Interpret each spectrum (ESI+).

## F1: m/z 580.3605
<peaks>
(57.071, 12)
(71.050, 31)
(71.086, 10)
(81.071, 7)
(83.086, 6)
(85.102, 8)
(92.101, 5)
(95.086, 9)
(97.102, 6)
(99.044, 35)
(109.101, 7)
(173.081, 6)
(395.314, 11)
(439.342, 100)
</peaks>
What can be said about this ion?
Fragment formulas: 439.342 C26H47O5+, 99.044 C5H7O2+. Composition C28H55NO9P+; not identified further. Class: Glycerophospholipids. Elutes at 2.0 min. CE 30.

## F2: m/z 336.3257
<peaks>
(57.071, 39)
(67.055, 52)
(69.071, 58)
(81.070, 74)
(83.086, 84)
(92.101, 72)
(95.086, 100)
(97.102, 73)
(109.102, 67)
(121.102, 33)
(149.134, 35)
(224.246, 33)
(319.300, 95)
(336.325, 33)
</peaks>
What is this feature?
Composition C22H42NO+; not identified further. Elutes at 2.1 min. CE 30.

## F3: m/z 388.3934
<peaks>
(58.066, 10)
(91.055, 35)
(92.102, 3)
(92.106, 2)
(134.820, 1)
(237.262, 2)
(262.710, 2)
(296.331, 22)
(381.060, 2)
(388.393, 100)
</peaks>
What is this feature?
N-Benzyldimethylstearyl ammonium, CCCCCCCCCCCCCCCCCC[N+](C)(C)Cc1ccccc1 or a close isomer (C27H50N, [M]+). Class: Benzene and substituted derivatives. Elutes at 2.1 min. CE 30.
Structure candidates for C27H50N [M]+, most likely first: N-Benzyldimethylstearyl ammonium, CCCCCCCCCCCCCCCCCC[N+](C)(C)Cc1ccccc1: 0.96 | other: 0.04

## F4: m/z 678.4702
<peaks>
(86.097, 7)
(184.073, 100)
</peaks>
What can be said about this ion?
Assigned ions: 184.073 C5H15NO4P+, 86.097 C5H12N+. Composition C35H69NO9P+; not identified further. Class: Glycerophospholipids. Elutes at 2.1 min. CE 30.

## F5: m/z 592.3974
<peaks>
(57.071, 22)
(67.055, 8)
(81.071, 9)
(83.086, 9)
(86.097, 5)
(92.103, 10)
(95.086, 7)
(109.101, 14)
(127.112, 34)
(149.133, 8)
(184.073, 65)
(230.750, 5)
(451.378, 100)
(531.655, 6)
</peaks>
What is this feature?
Composition C30H59NO8P+; not identified further. Class: Glycerophospholipids. Elutes at 2.4 min. CE 30.

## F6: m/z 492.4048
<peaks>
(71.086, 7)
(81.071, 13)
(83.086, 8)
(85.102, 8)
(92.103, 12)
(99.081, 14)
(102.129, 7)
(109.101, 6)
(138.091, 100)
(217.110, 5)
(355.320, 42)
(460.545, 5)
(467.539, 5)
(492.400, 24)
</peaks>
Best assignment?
Ion formula probably C30H54NO4+. Elutes at 2.4 min. CE 30.

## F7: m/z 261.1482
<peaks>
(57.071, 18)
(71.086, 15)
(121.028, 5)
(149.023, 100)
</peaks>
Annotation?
Composition C16H21O3+; not identified further. Class: Benzene and substituted derivatives. Elutes at 2.5 min. CE 30.

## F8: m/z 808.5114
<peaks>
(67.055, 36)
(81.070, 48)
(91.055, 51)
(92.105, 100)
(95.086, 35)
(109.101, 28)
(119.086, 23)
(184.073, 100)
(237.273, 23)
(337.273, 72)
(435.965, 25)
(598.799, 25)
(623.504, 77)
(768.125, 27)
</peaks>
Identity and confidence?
Fragment formulas: 119.086 C9H11+, 109.101 C8H13+, 95.086 C7H11+, 91.055 C7H7+, 81.070 C6H9+, 67.055 C5H7+. Lipid: PS 38:6 (C44H74NO10P, [M+H]+). Elutes at 2.6 min. CE 30.

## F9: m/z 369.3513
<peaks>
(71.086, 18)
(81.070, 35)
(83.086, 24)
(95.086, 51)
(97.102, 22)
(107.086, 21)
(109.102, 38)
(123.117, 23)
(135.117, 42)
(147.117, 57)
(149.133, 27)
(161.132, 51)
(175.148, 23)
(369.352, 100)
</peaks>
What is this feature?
Assigned ions: 161.132 C12H17+, 147.117 C11H15+. Composition C27H45+; not identified further. Class: Steroids and steroid derivatives. Possibly formed in the source. Elutes at 2.6 min. CE 30.

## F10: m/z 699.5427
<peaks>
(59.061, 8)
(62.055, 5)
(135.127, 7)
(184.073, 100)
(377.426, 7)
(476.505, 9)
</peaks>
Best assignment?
Fragments: 184.073 C5H15NO4P+, 59.061 C2H7N2+. Level 3: SM 34:3;O2 | C39H75N2O6P | [M+H]+. Sum composition; the individual chains are not resolved. Elutes at 2.7 min. CE 30.

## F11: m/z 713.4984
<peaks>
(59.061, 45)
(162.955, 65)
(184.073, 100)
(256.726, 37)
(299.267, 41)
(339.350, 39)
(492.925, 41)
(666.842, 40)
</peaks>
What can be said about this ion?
Composition C37H75KN2O6P+; not identified further. This ion alone may not settle the call. Elutes at 2.7 min. CE 30.

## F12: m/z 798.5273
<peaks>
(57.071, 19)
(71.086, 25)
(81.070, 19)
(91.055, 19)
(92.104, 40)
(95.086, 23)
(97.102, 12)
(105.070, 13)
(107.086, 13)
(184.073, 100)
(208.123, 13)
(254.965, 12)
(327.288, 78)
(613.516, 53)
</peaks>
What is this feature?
[M+H]+ of PS 37:4, C43H76NO10P. Elutes at 2.7 min. CE 30.

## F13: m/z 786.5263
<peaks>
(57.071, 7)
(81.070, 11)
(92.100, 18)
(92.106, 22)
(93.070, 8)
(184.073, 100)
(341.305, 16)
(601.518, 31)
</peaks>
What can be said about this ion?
[M+H]+ of PS 36:3, C42H76NO10P (rule-based lipid annotation). Elutes at 2.7 min. CE 30.

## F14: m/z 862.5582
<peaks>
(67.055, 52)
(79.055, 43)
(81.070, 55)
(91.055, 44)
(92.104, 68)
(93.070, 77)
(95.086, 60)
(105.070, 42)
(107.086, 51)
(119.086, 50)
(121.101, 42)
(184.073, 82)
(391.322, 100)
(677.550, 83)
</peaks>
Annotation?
Fragments: 391.322 C25H43O3+, 95.086 C7H11+, 93.070 C7H9+. [M+H]+ of PS 42:7, C48H80NO10P (rule-based lipid annotation). Sum composition; the individual chains are not resolved. Elutes at 2.8 min. CE 30.

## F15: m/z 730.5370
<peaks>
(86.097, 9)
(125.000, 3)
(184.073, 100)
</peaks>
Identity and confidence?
Composition C40H77NO8P+; not identified further. Class: Glycerophospholipids. Elutes at 2.8 min. CE 30.

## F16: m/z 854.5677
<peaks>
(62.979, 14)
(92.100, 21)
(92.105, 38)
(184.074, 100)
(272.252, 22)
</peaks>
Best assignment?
phosphatidylcholine; PC 42:10; C50H80NO8P; [M+H]+. Elutes at 2.8 min. CE 30.

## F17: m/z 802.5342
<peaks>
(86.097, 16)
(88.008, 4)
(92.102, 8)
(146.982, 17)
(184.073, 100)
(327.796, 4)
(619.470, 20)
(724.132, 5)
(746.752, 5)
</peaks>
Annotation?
Composition C44H78NNaO8P+; not identified further. Class: Glycerophospholipids. This ion alone may not settle the call. Elutes at 2.8 min. CE 30.

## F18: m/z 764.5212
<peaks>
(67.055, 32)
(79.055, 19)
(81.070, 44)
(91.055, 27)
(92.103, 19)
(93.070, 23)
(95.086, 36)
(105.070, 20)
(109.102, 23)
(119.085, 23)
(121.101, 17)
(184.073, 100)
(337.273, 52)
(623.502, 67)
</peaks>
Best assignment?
Composition C43H75NO8P+; not identified further. Class: Glycerophospholipids. Elutes at 2.9 min. CE 30.

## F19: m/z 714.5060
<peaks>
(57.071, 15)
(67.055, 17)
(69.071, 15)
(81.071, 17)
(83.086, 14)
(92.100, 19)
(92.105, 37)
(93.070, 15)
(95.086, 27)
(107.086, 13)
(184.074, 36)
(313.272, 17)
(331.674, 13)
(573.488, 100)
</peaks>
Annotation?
Fragments: 573.488 C37H65O4+, 184.074 C5H15NO4P+. Composition C39H73NO8P+; not identified further. Class: Glycerophospholipids. Elutes at 2.9 min. CE 30.

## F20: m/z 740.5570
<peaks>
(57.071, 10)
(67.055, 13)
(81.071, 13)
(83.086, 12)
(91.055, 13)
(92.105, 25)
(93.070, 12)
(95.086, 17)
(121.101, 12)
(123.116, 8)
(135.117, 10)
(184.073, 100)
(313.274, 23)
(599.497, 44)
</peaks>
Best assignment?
Composition C40H80NNaO7P+; not identified further. Class: Glycerophospholipids. This ion alone may not settle the call. Elutes at 2.9 min. CE 30.

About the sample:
Organism or sample type: Homo sapiens
Instrument: Thermo Q Exactive Orbitrap
Extract: MeOH:MeCN:H2O (5:3:2)
Method: lipidomics, positive mode
Material: cultured CD34+-derived reticulocytes
Title: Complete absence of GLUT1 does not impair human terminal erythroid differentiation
